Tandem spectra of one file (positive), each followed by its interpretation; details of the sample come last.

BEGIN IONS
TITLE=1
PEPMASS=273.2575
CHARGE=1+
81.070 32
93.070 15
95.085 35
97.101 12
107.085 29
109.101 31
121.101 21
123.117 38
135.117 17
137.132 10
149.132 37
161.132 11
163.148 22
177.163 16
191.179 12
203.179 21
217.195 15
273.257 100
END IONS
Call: The ion is C20H33+. Estimated probability 1.00. Eluted at 389 s.
Peaks: 273.257 C20H33+ precursor; 217.195 C16H25+ (C4H8 lost); 203.179 C15H23+ (C5H10 lost); 191.179 C14H23+ (C6H10 lost); 177.163 C13H21+ (C7H12 lost); 163.148 C12H19+; 161.132 C12H17+; 149.132 C11H17+; 137.132 C10H17+; 109.101 C8H13+; 107.085 C8H11+; 97.101 C7H13+; 95.085 C7H11+; 93.070 C7H9+; 81.070 C6H9+

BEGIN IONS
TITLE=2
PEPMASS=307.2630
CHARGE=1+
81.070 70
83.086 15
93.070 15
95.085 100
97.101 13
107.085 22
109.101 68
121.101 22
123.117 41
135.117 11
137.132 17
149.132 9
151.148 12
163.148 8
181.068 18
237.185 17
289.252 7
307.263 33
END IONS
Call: Likely formula C20H34O2 ([M+H]+, ion C20H35O2+). Estimated probability 0.82. Eluted at 374 s.
Peaks: 307.263 C20H35O2+ precursor; 289.252 C20H33O+ (H2O lost); 237.185 C15H25O2+ (C5H10 lost); 163.148 C12H19+; 151.148 C11H19+; 149.132 C11H17+; 137.132 C10H17+; 109.101 C8H13+; 107.085 C8H11+; 97.101 C7H13+; 95.085 C7H11+; 93.070 C7H9+; 83.086 C6H11+; 81.070 C6H9+

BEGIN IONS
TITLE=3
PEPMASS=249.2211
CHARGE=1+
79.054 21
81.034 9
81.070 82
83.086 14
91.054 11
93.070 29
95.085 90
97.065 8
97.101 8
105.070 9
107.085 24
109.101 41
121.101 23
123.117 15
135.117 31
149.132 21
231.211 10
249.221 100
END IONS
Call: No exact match. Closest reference: FA 16:1 ([M+H-H2O]+ 237.2213), shifted by +12.0000 (+C). Ion formula C17H29O+. Treat the relationship as a lead only. Eluted at 388 s.
Peaks: 249.221 C17H29O+ precursor; 231.211 C17H27+ (H2O lost); 149.132 C11H17+; 109.101 C8H13+; 107.085 C8H11+; 105.070 C8H9+; 97.101 C7H13+; 97.065 C6H9O+; 95.085 C7H11+; 93.070 C7H9+; 91.054 C7H7+; 83.086 C6H11+; 81.070 C6H9+; 79.054 C6H7+

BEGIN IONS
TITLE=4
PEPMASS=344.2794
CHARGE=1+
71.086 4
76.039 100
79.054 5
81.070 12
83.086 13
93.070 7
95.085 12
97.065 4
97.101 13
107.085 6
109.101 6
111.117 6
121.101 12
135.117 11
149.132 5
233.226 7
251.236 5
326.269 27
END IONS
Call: The ion is C19H38NO4+. Class: Carboxylic acids and derivatives. Estimated probability 1.00. Eluted at 385 s.
Peaks: 326.269 C19H36NO3+ (H2O lost); 251.236 C17H31O+ (C2H7NO3 lost); 233.226 C17H29+; 149.132 C11H17+; 111.117 C8H15+; 109.101 C8H13+; 107.085 C8H11+; 97.101 C7H13+; 95.085 C7H11+; 93.070 C7H9+; 83.086 C6H11+; 81.070 C6H9+; 79.054 C6H7+; 76.039 C2H6NO2+; 71.086 C5H11+

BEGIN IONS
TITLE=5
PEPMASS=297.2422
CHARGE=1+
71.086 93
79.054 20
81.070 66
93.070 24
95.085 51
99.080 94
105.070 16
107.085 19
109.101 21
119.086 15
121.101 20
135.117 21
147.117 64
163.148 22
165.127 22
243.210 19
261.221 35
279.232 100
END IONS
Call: The ion is C18H33O3+. Estimated probability 1.00. Eluted at 390 s.
Peaks: 279.232 C18H31O2+ (H2O lost); 261.221 C18H29O+ (2 H2O lost); 243.210 C18H27+ (3 H2O lost); 165.127 C11H17O+; 163.148 C12H19+; 147.117 C11H15+; 119.086 C9H11+; 109.101 C8H13+; 107.085 C8H11+; 105.070 C8H9+; 99.080 C6H11O+; 95.085 C7H11+; 93.070 C7H9+; 81.070 C6H9+; 79.054 C6H7+; 71.086 C5H11+

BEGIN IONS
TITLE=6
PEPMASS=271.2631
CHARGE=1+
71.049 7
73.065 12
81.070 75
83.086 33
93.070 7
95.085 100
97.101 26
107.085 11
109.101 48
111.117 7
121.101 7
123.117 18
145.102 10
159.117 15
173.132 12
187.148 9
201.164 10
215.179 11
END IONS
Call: The ion is C17H35O2+. Estimated probability 1.00. Eluted at 374 s.
Peaks: 111.117 C8H15+; 109.101 C8H13+; 107.085 C8H11+; 97.101 C7H13+; 95.085 C7H11+; 93.070 C7H9+; 83.086 C6H11+; 81.070 C6H9+; 73.065 C4H9O+; 71.049 C4H7O+

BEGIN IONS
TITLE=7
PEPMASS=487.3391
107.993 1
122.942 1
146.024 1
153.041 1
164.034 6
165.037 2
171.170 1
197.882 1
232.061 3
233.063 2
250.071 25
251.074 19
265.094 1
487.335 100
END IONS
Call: No confident match or formula. Eluted at 394 s.

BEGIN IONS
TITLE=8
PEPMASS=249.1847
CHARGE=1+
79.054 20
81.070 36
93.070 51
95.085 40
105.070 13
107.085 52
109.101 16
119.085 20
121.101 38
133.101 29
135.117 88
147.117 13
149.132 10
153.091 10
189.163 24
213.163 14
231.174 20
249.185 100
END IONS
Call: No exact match. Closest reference: FA 18:3;O ([M+H-H2O]+ 277.2162), shifted by -28.0313 (-C2H4). Ion formula C16H25O2+. The link is tentative. Eluted at 379 s.
Peaks: 249.185 C16H25O2+ precursor; 231.174 C16H23O+ (H2O lost); 213.163 C16H21+ (2 H2O lost); 189.163 C14H21+ (C2H4O2 lost); 153.091 C9H13O2+ (C7H12 lost); 149.132 C11H17+; 147.117 C11H15+; 119.085 C9H11+; 109.101 C8H13+; 107.085 C8H11+; 105.070 C8H9+; 95.085 C7H11+; 93.070 C7H9+; 81.070 C6H9+; 79.054 C6H7+

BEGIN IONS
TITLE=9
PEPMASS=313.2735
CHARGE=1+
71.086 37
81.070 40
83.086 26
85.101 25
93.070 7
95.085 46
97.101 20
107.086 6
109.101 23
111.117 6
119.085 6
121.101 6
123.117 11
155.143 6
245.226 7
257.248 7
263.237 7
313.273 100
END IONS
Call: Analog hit: FA 18:1;O2 | [M+H-H2O]+ | delta +16.0313 | +CH4. That gives C19H37O3+. The formula is firmer than the structure. Eluted at 378 s.
Peaks: 313.273 C19H37O3+ precursor; 155.143 C10H19O+; 119.085 C9H11+; 111.117 C8H15+; 109.101 C8H13+; 107.086 C8H11+; 97.101 C7H13+; 95.085 C7H11+; 93.070 C7H9+; 85.101 C6H13+; 83.086 C6H11+; 81.070 C6H9+; 71.086 C5H11+

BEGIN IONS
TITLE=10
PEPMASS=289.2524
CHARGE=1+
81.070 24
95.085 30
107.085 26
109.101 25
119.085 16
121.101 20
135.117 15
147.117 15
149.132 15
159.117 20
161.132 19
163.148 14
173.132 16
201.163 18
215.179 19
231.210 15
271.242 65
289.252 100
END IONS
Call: The ion is C20H33O+. May be an in-source fragment. Estimated probability 1.00. Eluted at 374 s.
Peaks: 289.252 C20H33O+ precursor; 271.242 C20H31+ (H2O lost); 231.210 C17H27+ (C3H6O lost); 215.179 C16H23+ (C4H10O lost); 201.163 C15H21+ (C5H12O lost); 173.132 C13H17+; 163.148 C12H19+; 161.132 C12H17+; 159.117 C12H15+; 149.132 C11H17+; 147.117 C11H15+; 119.085 C9H11+; 109.101 C8H13+; 107.085 C8H11+; 95.085 C7H11+; 81.070 C6H9+

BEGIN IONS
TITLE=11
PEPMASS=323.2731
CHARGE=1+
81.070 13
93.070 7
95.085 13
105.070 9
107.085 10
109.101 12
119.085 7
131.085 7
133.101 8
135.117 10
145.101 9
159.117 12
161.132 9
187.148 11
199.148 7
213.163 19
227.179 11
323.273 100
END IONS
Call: The ion is C24H35+. Estimated probability 0.94. Eluted at 380 s.
Peaks: 323.273 C24H35+ precursor; 227.179 C17H23+ (C7H12 lost); 213.163 C16H21+; 199.148 C15H19+; 187.148 C14H19+; 161.132 C12H17+; 159.117 C12H15+; 145.101 C11H13+; 131.085 C10H11+; 119.085 C9H11+; 109.101 C8H13+; 107.085 C8H11+; 105.070 C8H9+; 95.085 C7H11+; 93.070 C7H9+; 81.070 C6H9+

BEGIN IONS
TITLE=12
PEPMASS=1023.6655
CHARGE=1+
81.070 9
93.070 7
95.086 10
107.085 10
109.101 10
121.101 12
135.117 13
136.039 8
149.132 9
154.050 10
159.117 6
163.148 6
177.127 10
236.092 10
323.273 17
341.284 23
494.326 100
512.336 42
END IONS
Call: The ion is C62H91N2O10+. Class: Steroids and steroid derivatives. Estimated probability 0.93. Eluted at 386 s.
Peaks: 512.336 C31H46NO5+; 494.326 C31H44NO4+; 341.284 C24H37O+; 323.273 C24H35+; 236.092 C12H14NO4+; 177.127 C12H17O+; 163.148 C12H19+; 159.117 C12H15+; 154.050 C7H8NO3+; 149.132 C11H17+; 136.039 C7H6NO2+; 109.101 C8H13+; 107.085 C8H11+; 95.086 C7H11+; 93.070 C7H9+; 81.070 C6H9+

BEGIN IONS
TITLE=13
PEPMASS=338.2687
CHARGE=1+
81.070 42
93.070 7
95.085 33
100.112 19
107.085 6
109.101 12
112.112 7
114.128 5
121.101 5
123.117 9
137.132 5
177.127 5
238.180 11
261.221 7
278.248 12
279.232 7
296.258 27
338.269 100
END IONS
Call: The ion is C20H36NO3+. Estimated probability 1.00. Eluted at 387 s.
Peaks: 338.269 C20H36NO3+ precursor; 296.258 C18H34NO2+ (C2H2O lost); 279.232 C18H31O2+ (C2H5NO lost); 278.248 C18H32NO+ (C2H4O2 lost); 261.221 C18H29O+ (C2H7NO2 lost); 238.180 C14H24NO2+; 177.127 C12H17O+; 137.132 C10H17+; 114.128 C7H16N+; 112.112 C7H14N+; 109.101 C8H13+; 107.085 C8H11+; 100.112 C6H14N+; 95.085 C7H11+; 93.070 C7H9+; 81.070 C6H9+

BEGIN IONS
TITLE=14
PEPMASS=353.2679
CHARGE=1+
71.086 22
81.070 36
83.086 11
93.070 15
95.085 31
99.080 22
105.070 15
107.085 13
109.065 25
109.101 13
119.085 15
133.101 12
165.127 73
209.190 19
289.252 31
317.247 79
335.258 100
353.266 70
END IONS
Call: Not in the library, but it fragments like FA 18:2;O offset by +56.0262 = +C3H4O. Likely C21H36O4, observed as [M+H]+. The link is tentative. Eluted at 376 s.
Peaks: 353.266 C21H37O4+ precursor; 335.258 C21H35O3+ (H2O lost); 317.247 C21H33O2+ (2 H2O lost); 289.252 C20H33O+ (CH2O2 + H2O lost); 165.127 C11H17O+; 119.085 C9H11+; 109.101 C8H13+; 107.085 C8H11+; 105.070 C8H9+; 99.080 C6H11O+; 95.085 C7H11+; 93.070 C7H9+; 83.086 C6H11+; 81.070 C6H9+

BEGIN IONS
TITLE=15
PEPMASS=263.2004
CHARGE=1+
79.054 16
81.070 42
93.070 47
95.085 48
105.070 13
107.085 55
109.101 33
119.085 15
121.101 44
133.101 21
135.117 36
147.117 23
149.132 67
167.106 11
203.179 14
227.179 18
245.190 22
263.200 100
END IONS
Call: The ion is C17H27O2+. Estimated probability 1.00. Eluted at 380 s.
Peaks: 263.200 C17H27O2+ precursor; 245.190 C17H25O+ (H2O lost); 227.179 C17H23+ (2 H2O lost); 203.179 C15H23+ (C2H4O2 lost); 167.106 C10H15O2+ (C7H12 lost); 149.132 C11H17+; 147.117 C11H15+; 119.085 C9H11+; 109.101 C8H13+; 107.085 C8H11+; 105.070 C8H9+; 95.085 C7H11+; 93.070 C7H9+; 81.070 C6H9+; 79.054 C6H7+

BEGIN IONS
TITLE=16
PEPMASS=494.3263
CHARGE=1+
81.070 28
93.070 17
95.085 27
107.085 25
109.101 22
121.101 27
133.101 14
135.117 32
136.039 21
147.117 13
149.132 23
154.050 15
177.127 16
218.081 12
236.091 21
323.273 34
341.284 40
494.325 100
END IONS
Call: Tentative composition C31H44NO4+. Estimated probability 0.81. Eluted at 383 s.
Peaks: 494.325 C31H44NO4+ precursor; 341.284 C24H37O+; 323.273 C24H35+; 236.091 C12H14NO4+; 218.081 C12H12NO3+; 177.127 C12H17O+; 154.050 C7H8NO3+; 149.132 C11H17+; 147.117 C11H15+; 136.039 C7H6NO2+; 109.101 C8H13+; 107.085 C8H11+; 95.085 C7H11+; 93.070 C7H9+; 81.070 C6H9+

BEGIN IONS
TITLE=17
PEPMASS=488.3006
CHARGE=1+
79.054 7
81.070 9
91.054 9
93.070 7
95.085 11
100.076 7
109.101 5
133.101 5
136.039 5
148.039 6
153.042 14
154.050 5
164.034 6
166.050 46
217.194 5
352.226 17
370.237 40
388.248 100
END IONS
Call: Tentative composition C28H42NO6+. Estimated probability 0.78. Eluted at 373 s.
Peaks: 388.248 C23H34NO4+; 370.237 C23H32NO3+; 352.226 C23H30NO2+; 217.194 C16H25+; 166.050 C8H8NO3+; 164.034 C8H6NO3+; 154.050 C7H8NO3+; 153.042 C7H7NO3+•; 148.039 C8H6NO2+; 136.039 C7H6NO2+; 109.101 C8H13+; 100.076 C5H10NO+; 95.085 C7H11+; 93.070 C7H9+; 91.054 C7H7+; 81.070 C6H9+; 79.054 C6H7+

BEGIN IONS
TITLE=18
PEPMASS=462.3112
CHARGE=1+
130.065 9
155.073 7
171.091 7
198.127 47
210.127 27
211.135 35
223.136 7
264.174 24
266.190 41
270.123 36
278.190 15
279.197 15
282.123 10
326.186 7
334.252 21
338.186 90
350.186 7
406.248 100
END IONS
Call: [M+H]+ of echinulin (C29H39N3O2); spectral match. C=CC(C)(C)c1[nH]c2c(CC=C(C)C)cc(CC=C(C)C)cc2c1CC1NC(=O)C(C)NC1=O. Eluted at 371 s.
Peaks: 406.248 C25H32N3O2+ (C4H8 lost); 350.186 C21H24N3O2+; 338.186 C20H24N3O2+; 334.252 C24H32N+; 326.186 C19H24N3O2+; 282.123 C16H16N3O2+; 279.197 C20H25N+•; 278.190 C20H24N+; 270.123 C15H16N3O2+; 266.190 C19H24N+; 264.174 C19H22N+; 211.135 C15H17N+•; 210.127 C15H16N+; 198.127 C14H16N+; 171.091 C11H11N2+; 130.065 C9H8N+ indolylmethyl (quinolinium)

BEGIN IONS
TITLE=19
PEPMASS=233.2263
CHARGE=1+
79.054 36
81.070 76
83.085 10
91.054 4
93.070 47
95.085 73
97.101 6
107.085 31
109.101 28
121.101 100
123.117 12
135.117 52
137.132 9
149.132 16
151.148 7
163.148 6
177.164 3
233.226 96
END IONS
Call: The ion is C17H29+. Estimated probability 1.00. Eluted at 381 s.
Peaks: 233.226 C17H29+ precursor; 163.148 C12H19+ (C5H10 lost); 151.148 C11H19+ (C6H10 lost); 149.132 C11H17+ (C6H12 lost); 137.132 C10H17+ (C7H12 lost); 109.101 C8H13+; 107.085 C8H11+; 97.101 C7H13+; 95.085 C7H11+; 93.070 C7H9+; 91.054 C7H7+; 83.085 C6H11+; 81.070 C6H9+; 79.054 C6H7+

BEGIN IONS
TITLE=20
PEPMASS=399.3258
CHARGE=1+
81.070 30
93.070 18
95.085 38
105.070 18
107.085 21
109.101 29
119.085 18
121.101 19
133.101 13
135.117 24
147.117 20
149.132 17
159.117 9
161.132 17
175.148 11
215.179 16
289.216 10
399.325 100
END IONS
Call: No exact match. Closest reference: ChenoDeoxyCholic acid, CC(CCC(=O)O)C1CCC2C3C(O)CC4CC(O)CCC4(C)C3CCC12C ([M+H-2H2O]+ 357.2788), shifted by +42.0470 (+C3H6). That gives C27H43O2+. Eluted at 390 s.
Peaks: 399.325 C27H43O2+ precursor; 289.216 C19H29O2+; 215.179 C16H23+; 175.148 C13H19+; 161.132 C12H17+; 159.117 C12H15+; 149.132 C11H17+; 147.117 C11H15+; 119.085 C9H11+; 109.101 C8H13+; 107.085 C8H11+; 105.070 C8H9+; 95.085 C7H11+; 93.070 C7H9+; 81.070 C6H9+

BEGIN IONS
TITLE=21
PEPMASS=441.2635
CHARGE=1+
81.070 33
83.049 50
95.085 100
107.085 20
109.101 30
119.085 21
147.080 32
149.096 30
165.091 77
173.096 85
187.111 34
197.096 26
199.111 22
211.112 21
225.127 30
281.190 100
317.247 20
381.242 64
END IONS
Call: The ion is C27H37O5+. Estimated probability 0.98. Eluted at 372 s.
Peaks: 381.242 C25H33O3+ (C2H4O2 lost); 317.247 C21H33O2+; 281.190 C20H25O+; 225.127 C16H17O+; 211.112 C15H15O+; 199.111 C14H15O+; 197.096 C14H13O+; 187.111 C13H15O+; 173.096 C12H13O+; 165.091 C10H13O2+; 149.096 C10H13O+; 147.080 C10H11O+; 119.085 C9H11+; 109.101 C8H13+; 107.085 C8H11+; 95.085 C7H11+; 83.049 C5H7O+; 81.070 C6H9+

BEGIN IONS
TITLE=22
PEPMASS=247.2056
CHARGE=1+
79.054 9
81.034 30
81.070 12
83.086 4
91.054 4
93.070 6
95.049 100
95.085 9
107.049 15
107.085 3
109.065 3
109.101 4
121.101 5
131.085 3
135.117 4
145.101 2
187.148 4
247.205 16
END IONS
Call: The ion is C17H27O+. May be an in-source fragment. Estimated probability 0.99. Eluted at 392 s.
Peaks: 247.205 C17H27O+ precursor; 107.049 C7H7O+; 95.085 C7H11+; 95.049 C6H7O+; 93.070 C7H9+; 91.054 C7H7+; 81.070 C6H9+; 81.034 C5H5O+; 79.054 C6H7+

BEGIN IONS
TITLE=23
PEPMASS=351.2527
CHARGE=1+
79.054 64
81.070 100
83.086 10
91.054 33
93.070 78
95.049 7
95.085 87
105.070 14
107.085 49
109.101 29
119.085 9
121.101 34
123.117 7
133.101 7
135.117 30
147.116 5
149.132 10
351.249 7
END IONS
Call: The ion is C21H35O4+. Estimated probability 0.96. Eluted at 389 s.
Peaks: 351.249 C21H35O4+ precursor; 149.132 C11H17+; 147.116 C11H15+; 119.085 C9H11+; 109.101 C8H13+; 107.085 C8H11+; 105.070 C8H9+; 95.085 C7H11+; 95.049 C6H7O+; 93.070 C7H9+; 91.054 C7H7+; 83.086 C6H11+; 81.070 C6H9+; 79.054 C6H7+

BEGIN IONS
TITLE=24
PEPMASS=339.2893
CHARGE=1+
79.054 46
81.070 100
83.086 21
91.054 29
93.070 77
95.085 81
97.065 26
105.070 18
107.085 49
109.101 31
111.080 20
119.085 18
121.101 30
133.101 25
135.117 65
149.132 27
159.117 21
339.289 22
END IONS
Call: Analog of FA 20:2; mass difference +30.0106, +CH2O. Ion C21H39O3+, neutral C21H38O3. The link is tentative. Eluted at 377 s.
Peaks: 339.289 C21H39O3+ precursor; 149.132 C11H17+; 119.085 C9H11+; 111.080 C7H11O+; 109.101 C8H13+; 107.085 C8H11+; 105.070 C8H9+; 97.065 C6H9O+; 95.085 C7H11+; 93.070 C7H9+; 91.054 C7H7+; 83.086 C6H11+; 81.070 C6H9+; 79.054 C6H7+

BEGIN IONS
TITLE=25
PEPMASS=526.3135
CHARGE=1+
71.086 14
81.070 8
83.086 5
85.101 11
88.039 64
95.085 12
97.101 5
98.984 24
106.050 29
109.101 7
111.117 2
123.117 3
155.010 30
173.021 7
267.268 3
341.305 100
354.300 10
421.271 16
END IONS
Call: [M+H]+ of LPS 18:0, C24H48NO9P. Estimated probability 0.94. Eluted at 373 s.
Peaks: 421.271 C21H42O6P+; 354.300 C21H40NO3+; 341.305 C21H41O3+; 173.021 C3H10O6P+; 155.010 C3H8O5P+; 109.101 C8H13+; 106.050 C3H8NO3+; 98.984 H4O4P+; 97.101 C7H13+; 95.085 C7H11+; 88.039 C3H6NO2+; 85.101 C6H13+; 83.086 C6H11+; 81.070 C6H9+; 71.086 C5H11+

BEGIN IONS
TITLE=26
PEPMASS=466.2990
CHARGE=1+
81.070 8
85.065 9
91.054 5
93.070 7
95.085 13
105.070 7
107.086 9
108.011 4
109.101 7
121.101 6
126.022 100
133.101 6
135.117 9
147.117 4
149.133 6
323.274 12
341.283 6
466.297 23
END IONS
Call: Level 2: Taurolithocholic acid | C26H45NO5S | [M+H-H2O]+ | CC(CCC(O)=NCCS(=O)(=O)O)C1CCC2C3CCC4CC(O)CCC4(C)C3CCC12C Alternative with the same formula: (((7b)-7-hydroxy-24-oxocholan-24-yl)amino)ethanesulfonic acid (CC(CCC(=O)NCCS(=O)(=O)O)C1CCC2C3C(O)CC4CCCCC4(C)C3CCC12C). Eluted at 378 s.
Peaks: 466.297 C26H44NO4S+ precursor; 341.283 C24H37O+; 323.274 C24H35+; 149.133 C11H17+; 147.117 C11H15+; 126.022 C2H8NO3S+; 109.101 C8H13+; 108.011 C2H6NO2S+; 107.086 C8H11+; 105.070 C8H9+; 95.085 C7H11+; 93.070 C7H9+; 91.054 C7H7+; 81.070 C6H9+

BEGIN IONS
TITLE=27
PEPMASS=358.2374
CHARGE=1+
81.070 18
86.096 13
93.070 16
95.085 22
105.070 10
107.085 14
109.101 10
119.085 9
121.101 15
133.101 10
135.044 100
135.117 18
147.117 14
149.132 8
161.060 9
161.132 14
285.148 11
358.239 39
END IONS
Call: The ion is C22H32NO3+. Class: Benzodioxoles. Estimated probability 1.00. Eluted at 394 s.
Peaks: 358.239 C22H32NO3+ precursor; 285.148 C18H21O3+ (C4H11N lost); 161.132 C12H17+; 161.060 C10H9O2+; 149.132 C11H17+; 147.117 C11H15+; 135.044 C8H7O2+; 119.085 C9H11+; 109.101 C8H13+; 107.085 C8H11+; 105.070 C8H9+; 95.085 C7H11+; 93.070 C7H9+; 86.096 C5H12N+; 81.070 C6H9+

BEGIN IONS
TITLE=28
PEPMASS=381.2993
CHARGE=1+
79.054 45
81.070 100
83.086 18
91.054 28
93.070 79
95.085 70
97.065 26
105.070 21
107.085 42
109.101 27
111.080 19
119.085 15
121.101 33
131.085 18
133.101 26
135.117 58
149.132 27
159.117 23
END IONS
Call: Likely formula C23H40O4 ([M+H]+, ion C23H41O4+). Estimated probability 0.74. Eluted at 385 s.
Peaks: 159.117 C12H15+; 149.132 C11H17+; 131.085 C10H11+; 119.085 C9H11+; 111.080 C7H11O+; 109.101 C8H13+; 107.085 C8H11+; 105.070 C8H9+; 97.065 C6H9O+; 95.085 C7H11+; 93.070 C7H9+; 91.054 C7H7+; 83.086 C6H11+; 81.070 C6H9+; 79.054 C6H7+

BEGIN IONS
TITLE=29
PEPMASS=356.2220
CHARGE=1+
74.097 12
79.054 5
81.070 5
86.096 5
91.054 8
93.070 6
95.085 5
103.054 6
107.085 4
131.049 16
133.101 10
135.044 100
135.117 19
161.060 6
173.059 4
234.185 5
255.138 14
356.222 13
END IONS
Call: The ion is C22H30NO3+. Class: Benzodioxoles. Estimated probability 1.00. Eluted at 372 s.
Peaks: 356.222 C22H30NO3+ precursor; 255.138 C17H19O2+; 234.185 C15H24NO+; 173.059 C11H9O2+; 161.060 C10H9O2+; 135.044 C8H7O2+; 131.049 C9H7O+; 107.085 C8H11+; 103.054 C8H7+; 95.085 C7H11+; 93.070 C7H9+; 91.054 C7H7+; 86.096 C5H12N+; 81.070 C6H9+; 79.054 C6H7+; 74.097 C4H12N+

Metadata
Organisms in the study include: Homo sapiens, Solanum lycopersicum
Instrument: Q Exactive
Study design: Benchmark dataset of mixtures of four extracts (human serum reference material, two human fecal samples, tomato seedling) combined at defined ratios. Runs were acquired on a Q Exactive under three chromatographic conditions to test ordination methods on gradients of sample proportions.
Preparation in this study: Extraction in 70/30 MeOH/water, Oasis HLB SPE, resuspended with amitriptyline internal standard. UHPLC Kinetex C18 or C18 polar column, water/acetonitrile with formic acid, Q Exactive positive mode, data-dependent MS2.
This injection: extract: 70/30 methanol/water, SPE; group: mixture percent fecal 1_fecal 2_tomato_serum: 75_0_0_25; material: mixture of extracts; method: C18-RTshift chromatography, positive mode, Q Exactive
Data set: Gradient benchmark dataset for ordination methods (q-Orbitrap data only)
